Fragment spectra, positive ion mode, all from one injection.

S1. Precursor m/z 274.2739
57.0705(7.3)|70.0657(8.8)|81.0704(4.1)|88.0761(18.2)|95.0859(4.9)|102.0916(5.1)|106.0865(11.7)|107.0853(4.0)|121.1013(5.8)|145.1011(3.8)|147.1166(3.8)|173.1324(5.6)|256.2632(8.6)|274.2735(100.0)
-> Ion formula C16H36NO2+; adduct and structure open. Confidence 1.00. It comes off at 6.8 min.
Assigned peaks: 57.0705: C4H9+; 81.0704: C6H9+; 95.0859: C7H11+; 107.0853: C8H11+; 256.2632: C16H34NO+ loss of H2O; 274.2735: C16H36NO2+ precursor

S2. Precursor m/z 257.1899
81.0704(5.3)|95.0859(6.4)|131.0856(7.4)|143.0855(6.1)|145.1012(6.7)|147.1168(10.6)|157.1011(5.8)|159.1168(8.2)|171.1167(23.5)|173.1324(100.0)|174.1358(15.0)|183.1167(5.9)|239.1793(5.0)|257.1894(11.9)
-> Ion formula C18H25O+; adduct and structure open. Confidence 1.00. It comes off at 6.9 min.
Assigned peaks: 81.0704: C6H9+; 95.0859: C7H11+; 143.0855: C11H11+; 157.1011: C12H13+; 171.1167: C13H15+ loss of C5H10O; 173.1324: C13H17+ loss of C5H8O; 183.1167: C14H15+ loss of C4H10O; 239.1793: C18H23+ loss of H2O; 257.1894: C18H25O+ precursor

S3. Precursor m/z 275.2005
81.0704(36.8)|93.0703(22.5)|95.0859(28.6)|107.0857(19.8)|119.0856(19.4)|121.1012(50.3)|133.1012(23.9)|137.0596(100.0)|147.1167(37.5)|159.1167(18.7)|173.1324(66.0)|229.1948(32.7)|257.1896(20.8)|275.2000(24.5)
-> Ion formula C18H27O2+; adduct and structure open. Confidence 1.00. It comes off at 6.9 min.
Assigned peaks: 81.0704: C6H9+; 93.0703: C7H9+; 95.0859: C7H11+; 107.0857: C8H11+; 119.0856: C9H11+; 137.0596: C8H9O2+; 173.1324: C13H17+; 229.1948: C17H25+ loss of CH2O2; 257.1896: C18H25O+ loss of H2O; 275.2000: C18H27O2+ precursor

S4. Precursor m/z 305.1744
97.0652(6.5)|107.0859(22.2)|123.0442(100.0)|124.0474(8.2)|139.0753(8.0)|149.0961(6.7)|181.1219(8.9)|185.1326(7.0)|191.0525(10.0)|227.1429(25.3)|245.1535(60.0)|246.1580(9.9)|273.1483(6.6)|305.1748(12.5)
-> Ion formula C18H25O4+; adduct and structure open. Confidence 1.00. It comes off at 7.0 min.
Assigned peaks: 97.0652: C6H9O+; 107.0859: C8H11+; 123.0442: C7H7O2+; 139.0753: C8H11O2+; 149.0961: C10H13O+; 181.1219: C11H17O2+; 185.1326: C14H17+; 227.1429: C16H19O+ loss of C2H6O3; 245.1535: C16H21O2+ loss of C2H4O2; 273.1483: C17H21O3+ loss of CH4O; 305.1748: C18H25O4+ precursor

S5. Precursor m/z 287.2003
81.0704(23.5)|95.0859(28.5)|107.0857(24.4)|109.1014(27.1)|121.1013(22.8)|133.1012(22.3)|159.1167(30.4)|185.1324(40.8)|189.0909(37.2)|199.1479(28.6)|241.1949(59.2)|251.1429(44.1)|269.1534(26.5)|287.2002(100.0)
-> Ion formula C19H27O2+; adduct and structure open. Confidence 1.00. It comes off at 7.1 min.
Assigned peaks: 81.0704: C6H9+; 95.0859: C7H11+; 107.0857: C8H11+; 109.1014: C8H13+; 185.1324: C14H17+; 189.0909: C12H13O2+ loss of C7H14; 199.1479: C15H19+ loss of C4H8O2; 241.1949: C18H25+ loss of CH2O2; 287.2002: C19H27O2+ precursor

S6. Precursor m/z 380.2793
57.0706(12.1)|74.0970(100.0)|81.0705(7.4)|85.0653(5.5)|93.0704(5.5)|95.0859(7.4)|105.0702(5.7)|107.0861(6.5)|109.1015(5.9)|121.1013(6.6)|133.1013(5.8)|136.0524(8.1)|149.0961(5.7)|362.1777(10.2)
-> Ion formula C22H38NO4+; adduct and structure open. Confidence 1.00. It comes off at 7.2 min.
Assigned peaks: 57.0706: C4H9+; 74.0970: C4H12N+; 81.0705: C6H9+; 85.0653: C5H9O+; 93.0704: C7H9+; 95.0859: C7H11+; 105.0702: C8H9+; 107.0861: C8H11+; 109.1015: C8H13+; 149.0961: C10H13O+

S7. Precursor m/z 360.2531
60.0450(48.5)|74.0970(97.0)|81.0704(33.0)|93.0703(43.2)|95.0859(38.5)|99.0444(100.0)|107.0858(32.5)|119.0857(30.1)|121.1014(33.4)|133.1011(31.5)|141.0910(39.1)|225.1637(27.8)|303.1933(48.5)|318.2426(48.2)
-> Ion formula C22H34NO3+; adduct and structure open. Confidence 1.00. It comes off at 7.3 min.
Assigned peaks: 60.0450: C2H6NO+; 74.0970: C4H12N+; 81.0704: C6H9+; 93.0703: C7H9+; 95.0859: C7H11+; 99.0444: C5H7O2+; 107.0858: C8H11+; 119.0857: C9H11+; 141.0910: C8H13O2+; 225.1637: C17H21+; 318.2426: C20H32NO2+ loss of C2H2O

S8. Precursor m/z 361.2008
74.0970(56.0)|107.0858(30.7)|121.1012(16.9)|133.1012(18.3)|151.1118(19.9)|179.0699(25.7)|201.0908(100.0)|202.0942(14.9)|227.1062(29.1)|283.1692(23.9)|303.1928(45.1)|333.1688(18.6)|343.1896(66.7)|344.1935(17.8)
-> Ion C21H29O5+, likely [M+H]+ of C21H28O5; structure open. Likely class: Prenol lipids. Confidence 0.95. It comes off at 7.4 min.
Assigned peaks: 107.0858: C8H11+; 151.1118: C10H15O+; 179.0699: C10H11O3+; 201.0908: C13H13O2+; 227.1062: C15H15O2+; 283.1692: C19H23O2+ loss of C2H6O3
Ranked candidates for C21H28O5 [M+H]+: COC(=O)C1(C)CCCC2(C)c3ccc(C(C)(C)OO)cc3C(=O)CC12 0.07; COC(=O)C1(C)CCCC2(C)c3cc(OC)cc(CCO)c3C(=O)CC12 0.05; other 0.88

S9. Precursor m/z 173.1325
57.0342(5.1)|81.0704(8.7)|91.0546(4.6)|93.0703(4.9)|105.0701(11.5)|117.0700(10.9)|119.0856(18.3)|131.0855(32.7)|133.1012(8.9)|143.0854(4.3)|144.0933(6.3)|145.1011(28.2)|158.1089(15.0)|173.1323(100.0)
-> Ion formula C13H17+; adduct and structure open. Confidence 1.00. It comes off at 7.4 min.
Assigned peaks: 81.0704: C6H9+ loss of C7H8; 91.0546: C7H7+ loss of C6H10; 93.0703: C7H9+ loss of C6H8; 105.0701: C8H9+ loss of C5H8; 117.0700: C9H9+ loss of C4H8; 119.0856: C9H11+ loss of C4H6; 143.0854: C11H11+ loss of C2H6; 144.0933: C11H12+•; 158.1089: C12H14+•; 173.1323: C13H17+ precursor

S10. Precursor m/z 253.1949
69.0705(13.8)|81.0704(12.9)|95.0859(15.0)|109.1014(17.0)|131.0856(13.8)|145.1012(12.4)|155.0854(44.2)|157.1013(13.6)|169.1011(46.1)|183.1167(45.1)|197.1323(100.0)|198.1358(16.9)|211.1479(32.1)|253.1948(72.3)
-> Ion formula C19H25+; adduct and structure open. Confidence 1.00. It comes off at 7.4 min.
Assigned peaks: 69.0705: C5H9+; 81.0704: C6H9+; 95.0859: C7H11+; 109.1014: C8H13+; 155.0854: C12H11+ loss of C7H14; 157.1013: C12H13+ loss of C7H12; 169.1011: C13H13+ loss of C6H12; 183.1167: C14H15+ loss of C5H10; 197.1323: C15H17+ loss of C4H8; 211.1479: C16H19+ loss of C3H6; 253.1948: C19H25+ precursor

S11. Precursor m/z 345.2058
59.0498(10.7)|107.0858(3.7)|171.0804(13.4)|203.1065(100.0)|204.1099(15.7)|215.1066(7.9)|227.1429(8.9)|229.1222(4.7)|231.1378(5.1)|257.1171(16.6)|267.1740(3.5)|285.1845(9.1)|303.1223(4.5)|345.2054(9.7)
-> Ion C21H29O4+, likely [M+H]+ of C21H28O4; structure open. Likely class: Prenol lipids. Confidence 0.92. It comes off at 7.4 min.
Assigned peaks: 59.0498: C3H7O+; 171.0804: C12H11O+; 203.1065: C13H15O2+; 215.1066: C14H15O2+; 227.1429: C16H19O+; 229.1222: C15H17O2+; 231.1378: C15H19O2+; 257.1171: C16H17O3+ loss of C5H12O; 285.1845: C19H25O2+ loss of C2H4O2; 345.2054: C21H29O4+ precursor
Ranked candidates for C21H28O4 [M+H]+: Methyl 15-hydroxy-7-oxodehydroabietate, COC(=O)C1(C)CCCC2(C)c3ccc(C(C)(C)O)cc3C(=O)CC12 0.38; COC(=O)C1(C)CCCC2(C)c3cc(OC)c(C(C)=O)cc3CCC12 0.27; COC(=O)C1(C)CCCC2(C)c3cc(O)c(C(C)C)cc3C(=O)CC12 0.05; other 0.30

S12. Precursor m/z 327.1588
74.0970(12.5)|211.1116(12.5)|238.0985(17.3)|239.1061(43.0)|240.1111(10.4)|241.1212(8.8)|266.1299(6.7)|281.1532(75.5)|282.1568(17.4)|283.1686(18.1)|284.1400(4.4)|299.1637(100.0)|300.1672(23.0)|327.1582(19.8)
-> Ion formula C20H23O4+; adduct and structure open. Confidence 1.00. It comes off at 7.5 min.
Assigned peaks: 211.1116: C15H15O+; 238.0985: C16H14O2+•; 239.1061: C16H15O2+ loss of C4H8O2; 281.1532: C19H21O2+ loss of CH2O2; 299.1637: C19H23O3+ loss of CO; 327.1582: C20H23O4+ precursor
Ranked candidates for C20H22O4 [M+H]+: triptonolide, CC(C)c1ccc2c(c1O)C(=O)CC1C3=C(CCC21C)C(=O)OC3 0.24; CC(C)C1=CC2=CC3OC(=O)C4(C)CCC=C(C2=C(O)C1=O)C34C 0.11; CC(C)c1cc2c(cc1O)C1(C)CCCC3(C)C(=O)OC(=C31)C2=O 0.09; Triptoquinonide, CC(C)C1=CC(=O)C2=C(CCC3C4=C(CCC23C)C(=O)OC4)C1=O 0.05; other 0.51

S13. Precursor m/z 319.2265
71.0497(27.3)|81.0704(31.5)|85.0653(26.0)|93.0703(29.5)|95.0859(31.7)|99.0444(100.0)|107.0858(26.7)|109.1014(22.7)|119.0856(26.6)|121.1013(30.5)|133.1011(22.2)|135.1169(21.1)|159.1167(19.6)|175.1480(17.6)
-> Ion C20H31O3+, likely [M+H]+ of C20H30O3; structure open. Confidence 0.85. It comes off at 7.5 min.
Assigned peaks: 71.0497: C4H7O+; 81.0704: C6H9+; 85.0653: C5H9O+; 93.0703: C7H9+; 95.0859: C7H11+; 99.0444: C5H7O2+; 107.0858: C8H11+; 109.1014: C8H13+; 119.0856: C9H11+; 135.1169: C10H15+; 175.1480: C13H19+
Ranked candidates for C20H30O3 [M+H]+: Steviol, C=C1CC23CCC4C(C)(C(=O)O)CCCC4(C)C2CCC1(O)C3 0.44; C=CC1(C)C=C2CCC3C(C)(C(=O)O)CCCC3(C)C2CC1O 0.07; CC(=O)C1CCC2C3CCC4CC(=O)OCC4(C)C3CCC12C 0.04; CC1=CC(=O)C(=O)C(C)CC(CO)C(C)CC2C=C(C)C2CC1 0.04; 4,5alpha-Dihydro-2-(hydroxymethylene)testosterone, CC12CCC3C(CCC4CC(=O)C(=CO)CC43C)C1CCC2O 0.03; other 0.38

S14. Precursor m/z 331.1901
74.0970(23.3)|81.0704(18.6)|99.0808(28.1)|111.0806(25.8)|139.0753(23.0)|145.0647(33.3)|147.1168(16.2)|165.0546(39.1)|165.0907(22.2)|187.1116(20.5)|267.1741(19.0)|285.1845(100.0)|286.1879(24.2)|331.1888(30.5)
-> Ion C20H27O4+, likely [M+H]+ of C20H26O4; structure open. Confidence 0.84. It comes off at 7.7 min.
Assigned peaks: 81.0704: C6H9+; 99.0808: C6H11O+; 111.0806: C7H11O+; 139.0753: C8H11O2+; 145.0647: C10H9O+; 165.0546: C9H9O3+; 165.0907: C10H13O2+; 187.1116: C13H15O+; 267.1741: C19H23O+ loss of CH2O2 + H2O; 285.1845: C19H25O2+ loss of CH2O2; 331.1888: C20H27O4+ precursor

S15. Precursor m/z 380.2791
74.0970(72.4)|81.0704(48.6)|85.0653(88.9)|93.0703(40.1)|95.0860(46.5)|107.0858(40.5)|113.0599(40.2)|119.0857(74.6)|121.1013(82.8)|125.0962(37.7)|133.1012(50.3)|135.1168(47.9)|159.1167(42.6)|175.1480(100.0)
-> Ion formula C22H38NO4+; adduct and structure open. Confidence 0.99. It comes off at 7.7 min.
Assigned peaks: 81.0704: C6H9+; 85.0653: C5H9O+; 93.0703: C7H9+; 95.0860: C7H11+; 107.0858: C8H11+; 113.0599: C6H9O2+; 119.0857: C9H11+; 125.0962: C8H13O+; 135.1168: C10H15+; 175.1480: C13H19+

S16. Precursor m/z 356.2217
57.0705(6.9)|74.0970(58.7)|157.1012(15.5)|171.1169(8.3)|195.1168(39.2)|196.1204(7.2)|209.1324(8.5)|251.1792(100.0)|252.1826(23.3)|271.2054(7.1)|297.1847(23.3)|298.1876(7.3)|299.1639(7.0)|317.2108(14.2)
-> Ion formula C22H30NO3+; adduct and structure open. Confidence 0.99. It comes off at 7.7 min.
Assigned peaks: 57.0705: C4H9+; 74.0970: C4H12N+; 157.1012: C12H13+; 171.1169: C13H15+; 195.1168: C15H15+; 209.1324: C16H17+; 251.1792: C19H23+; 271.2054: C19H27O+ loss of C3H3NO2; 297.1847: C20H25O2+ loss of C2H5NO; 299.1639: C19H23O3+ loss of C3H7N; 317.2108: C20H29O3+ loss of C2HN

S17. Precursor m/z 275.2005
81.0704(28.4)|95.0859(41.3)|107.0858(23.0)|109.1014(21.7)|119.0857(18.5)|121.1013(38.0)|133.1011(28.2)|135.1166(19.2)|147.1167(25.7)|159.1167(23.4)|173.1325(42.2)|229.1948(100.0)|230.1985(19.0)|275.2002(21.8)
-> Ion formula C18H27O2+; adduct and structure open. Confidence 1.00. It comes off at 7.8 min.
Assigned peaks: 81.0704: C6H9+; 95.0859: C7H11+; 107.0858: C8H11+; 109.1014: C8H13+; 119.0857: C9H11+; 135.1166: C10H15+; 173.1325: C13H17+; 229.1948: C17H25+ loss of CH2O2; 275.2002: C18H27O2+ precursor

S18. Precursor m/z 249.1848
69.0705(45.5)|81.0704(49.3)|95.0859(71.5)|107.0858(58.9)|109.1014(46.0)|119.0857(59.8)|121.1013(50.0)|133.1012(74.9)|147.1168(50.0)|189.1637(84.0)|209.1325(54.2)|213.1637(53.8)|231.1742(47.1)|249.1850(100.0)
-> Ion formula C16H25O2+; adduct and structure open. Confidence 1.00. It comes off at 7.9 min.
Assigned peaks: 69.0705: C5H9+; 81.0704: C6H9+; 95.0859: C7H11+; 107.0858: C8H11+; 109.1014: C8H13+; 119.0857: C9H11+; 189.1637: C14H21+ loss of C2H4O2; 213.1637: C16H21+ loss of 2 H2O; 231.1742: C16H23O+ loss of H2O; 249.1850: C16H25O2+ precursor

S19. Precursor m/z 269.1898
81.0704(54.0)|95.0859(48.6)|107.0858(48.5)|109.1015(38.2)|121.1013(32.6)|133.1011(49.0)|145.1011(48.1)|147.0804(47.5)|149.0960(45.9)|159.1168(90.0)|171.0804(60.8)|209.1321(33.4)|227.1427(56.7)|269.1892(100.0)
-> Ion formula C19H25O+; adduct and structure open. Confidence 0.99. It comes off at 8.0 min.
Assigned peaks: 81.0704: C6H9+; 95.0859: C7H11+; 107.0858: C8H11+; 109.1015: C8H13+; 147.0804: C10H11O+; 149.0960: C10H13O+; 171.0804: C12H11O+ loss of C7H14; 209.1321: C16H17+ loss of C3H8O; 227.1427: C16H19O+ loss of C3H6; 269.1892: C19H25O+ precursor

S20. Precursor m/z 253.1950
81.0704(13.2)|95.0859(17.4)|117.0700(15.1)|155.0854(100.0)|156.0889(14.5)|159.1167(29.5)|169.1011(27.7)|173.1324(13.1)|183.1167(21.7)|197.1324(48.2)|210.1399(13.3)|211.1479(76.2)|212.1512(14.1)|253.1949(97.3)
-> Ion formula C19H25+; adduct and structure open. Confidence 1.00. It comes off at 8.0 min.
Assigned peaks: 81.0704: C6H9+; 95.0859: C7H11+; 117.0700: C9H9+; 155.0854: C12H11+ loss of C7H14; 169.1011: C13H13+ loss of C6H12; 173.1324: C13H17+ loss of C6H8; 183.1167: C14H15+ loss of C5H10; 197.1324: C15H17+ loss of C4H8; 210.1399: C16H18+•; 211.1479: C16H19+ loss of C3H6; 253.1949: C19H25+ precursor

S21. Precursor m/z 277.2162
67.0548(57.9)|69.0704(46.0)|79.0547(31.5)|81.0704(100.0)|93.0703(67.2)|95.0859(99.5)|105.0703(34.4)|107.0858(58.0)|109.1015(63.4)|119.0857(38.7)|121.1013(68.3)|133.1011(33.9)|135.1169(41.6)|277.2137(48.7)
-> Ion formula C18H29O2+; adduct and structure open. Confidence 1.00. It comes off at 8.1 min.
Assigned peaks: 67.0548: C5H7+; 69.0704: C5H9+; 79.0547: C6H7+; 81.0704: C6H9+; 93.0703: C7H9+; 95.0859: C7H11+; 105.0703: C8H9+; 107.0858: C8H11+; 109.1015: C8H13+; 119.0857: C9H11+; 135.1169: C10H15+; 277.2137: C18H29O2+ precursor

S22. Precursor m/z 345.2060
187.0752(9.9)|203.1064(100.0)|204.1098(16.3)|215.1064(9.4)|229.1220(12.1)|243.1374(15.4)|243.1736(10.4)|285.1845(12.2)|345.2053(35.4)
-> Ion C21H29O4+, likely [M+H]+ of C21H28O4; structure open. Likely class: Prenol lipids. Confidence 0.97. It comes off at 8.1 min.
Assigned peaks: 187.0752: C12H11O2+; 203.1064: C13H15O2+; 215.1064: C14H15O2+; 229.1220: C15H17O2+; 243.1374: C16H19O2+; 285.1845: C19H25O2+ loss of C2H4O2; 345.2053: C21H29O4+ precursor
Ranked candidates for C21H28O4 [M+H]+: COC(=O)C1(C)CCCC2(C)c3cc(O)c(C(C)C)cc3C(=O)CC12 0.13; COC(=O)C1(C)CCCC2(C)c3cc(OC)c(C(C)=O)cc3CCC12 0.10; COC(=O)C1(C)CCCC2(C)c3ccc(C(C)C)cc3OC(=O)CC12 0.05; other 0.72

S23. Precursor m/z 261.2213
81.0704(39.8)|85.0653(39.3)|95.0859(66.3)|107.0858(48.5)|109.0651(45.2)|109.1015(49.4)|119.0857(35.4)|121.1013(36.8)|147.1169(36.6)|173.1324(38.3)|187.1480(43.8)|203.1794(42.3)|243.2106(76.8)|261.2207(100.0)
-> Ion formula C18H29O+; adduct and structure open. Confidence 1.00. It comes off at 8.2 min.
Assigned peaks: 81.0704: C6H9+; 85.0653: C5H9O+; 95.0859: C7H11+; 107.0858: C8H11+; 109.0651: C7H9O+; 109.1015: C8H13+; 119.0857: C9H11+; 173.1324: C13H17+ loss of C5H12O; 187.1480: C14H19+ loss of C4H10O; 203.1794: C15H23+ loss of C3H6O; 243.2106: C18H27+ loss of H2O; 261.2207: C18H29O+ precursor

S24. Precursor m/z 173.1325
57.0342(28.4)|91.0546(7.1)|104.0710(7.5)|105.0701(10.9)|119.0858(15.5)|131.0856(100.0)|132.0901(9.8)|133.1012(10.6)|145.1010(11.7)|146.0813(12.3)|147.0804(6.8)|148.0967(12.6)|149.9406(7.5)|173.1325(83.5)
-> Ion formula C13H17+; adduct and structure open. Possibly formed in the source. Confidence 0.97. It comes off at 8.2 min.
Assigned peaks: 91.0546: C7H7+ loss of C6H10; 105.0701: C8H9+ loss of C5H8; 119.0858: C9H11+ loss of C4H6; 173.1325: C13H17+ precursor

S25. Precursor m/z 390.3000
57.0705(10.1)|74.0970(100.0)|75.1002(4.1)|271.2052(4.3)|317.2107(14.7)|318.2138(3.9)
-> Ion formula C24H40NO3+; adduct and structure open. Confidence 0.99. It comes off at 8.3 min.
Assigned peaks: 57.0705: C4H9+; 74.0970: C4H12N+; 271.2052: C19H27O+; 317.2107: C20H29O3+ loss of C4H11N

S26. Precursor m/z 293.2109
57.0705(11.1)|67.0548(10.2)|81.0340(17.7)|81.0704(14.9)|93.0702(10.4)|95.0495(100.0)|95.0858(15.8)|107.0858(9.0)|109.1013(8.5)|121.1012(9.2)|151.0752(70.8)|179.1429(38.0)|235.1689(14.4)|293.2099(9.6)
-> Ion formula C18H29O3+; adduct and structure open. Confidence 0.99. It comes off at 8.3 min.
Assigned peaks: 57.0705: C4H9+; 67.0548: C5H7+; 81.0340: C5H5O+; 81.0704: C6H9+; 93.0702: C7H9+; 95.0495: C6H7O+; 95.0858: C7H11+; 107.0858: C8H11+; 109.1013: C8H13+; 151.0752: C9H11O2+; 179.1429: C12H19O+; 235.1689: C15H23O2+ loss of C3H6O; 293.2099: C18H29O3+ precursor

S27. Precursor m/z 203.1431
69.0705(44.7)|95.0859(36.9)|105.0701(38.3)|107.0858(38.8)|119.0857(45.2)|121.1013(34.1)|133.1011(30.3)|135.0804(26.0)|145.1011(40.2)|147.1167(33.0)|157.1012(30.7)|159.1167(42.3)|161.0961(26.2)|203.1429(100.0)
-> Ion formula C14H19O+; adduct and structure open. Confidence 1.00. It comes off at 8.4 min.
Assigned peaks: 69.0705: C5H9+; 95.0859: C7H11+; 105.0701: C8H9+ loss of C6H10O; 107.0858: C8H11+ loss of C6H8O; 119.0857: C9H11+ loss of C5H8O; 135.0804: C9H11O+ loss of C5H8; 157.1012: C12H13+ loss of C2H6O; 161.0961: C11H13O+ loss of C3H6; 203.1429: C14H19O+ precursor

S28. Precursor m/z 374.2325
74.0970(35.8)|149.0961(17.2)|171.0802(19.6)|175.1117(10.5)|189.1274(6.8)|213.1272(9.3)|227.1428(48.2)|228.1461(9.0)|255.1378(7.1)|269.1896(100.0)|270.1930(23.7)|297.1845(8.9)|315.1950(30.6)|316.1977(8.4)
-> Ion formula C22H32NO4+; adduct and structure open. Confidence 0.99. It comes off at 8.5 min.
Assigned peaks: 149.0961: C10H13O+; 171.0802: C12H11O+; 175.1117: C12H15O+; 189.1274: C13H17O+; 213.1272: C15H17O+; 227.1428: C16H19O+; 255.1378: C17H19O2+; 269.1896: C19H25O+; 297.1845: C20H25O2+ loss of C2H7NO2; 315.1950: C20H27O3+ loss of C2H5NO

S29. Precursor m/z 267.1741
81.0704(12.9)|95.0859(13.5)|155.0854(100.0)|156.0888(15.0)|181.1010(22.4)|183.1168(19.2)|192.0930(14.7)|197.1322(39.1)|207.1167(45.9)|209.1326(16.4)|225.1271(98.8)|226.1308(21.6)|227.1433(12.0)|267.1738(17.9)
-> Ion formula C19H23O+; adduct and structure open. Possibly formed in the source. Confidence 1.00. It comes off at 8.5 min.
Assigned peaks: 81.0704: C6H9+; 95.0859: C7H11+; 155.0854: C12H11+; 181.1010: C14H13+ loss of C5H10O; 183.1168: C14H15+ loss of C5H8O; 192.0930: C15H12+•; 197.1322: C15H17+ loss of C4H6O; 207.1167: C16H15+ loss of C3H8O; 209.1326: C16H17+ loss of C3H6O; 225.1271: C16H17O+ loss of C3H6; 227.1433: C16H19O+ loss of C3H4; 267.1738: C19H23O+ precursor

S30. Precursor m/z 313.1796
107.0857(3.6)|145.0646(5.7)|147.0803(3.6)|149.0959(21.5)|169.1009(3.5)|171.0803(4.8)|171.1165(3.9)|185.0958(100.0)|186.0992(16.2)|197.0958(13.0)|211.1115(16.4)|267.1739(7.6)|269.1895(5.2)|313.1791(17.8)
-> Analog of 1,4a-dimethyl-9-oxo-7-propan-2-yl-3,4,10,10a-tetrahydro-2H-phenanthrene-1-carboxylic acid (CC(C)c1ccc2c(c1)C(=O)CC1C(C)(C(=O)O)CCCC21C); mass difference -2.0157, -H2. (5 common, 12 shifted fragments) Ion C20H25O3+, neutral C20H24O3. Suggests two fewer hydrogens (one more ring or double bond). Treat the relationship as a lead only. It comes off at 8.6 min.
Assigned peaks: 107.0857: C8H11+; 145.0646: C10H9O+; 147.0803: C10H11O+; 171.0803: C12H11O+; 171.1165: C13H15+; 185.0958: C13H13O+; 197.0958: C14H13O+; 211.1115: C15H15O+; 267.1739: C19H23O+ loss of CH2O2; 269.1895: C19H25O+ loss of CO2; 313.1791: C20H25O3+ precursor

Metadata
Source given for the study: environmental samples
Mass spectrometer: Q Exactive HF
Preparation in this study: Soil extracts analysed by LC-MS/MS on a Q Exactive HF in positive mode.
Material: forest soil
Method: positive mode LC-MS/MS, Q Exactive HF
Setting: forest
Study: Tuebingen Forest Soil Meta-Metabolome
Repository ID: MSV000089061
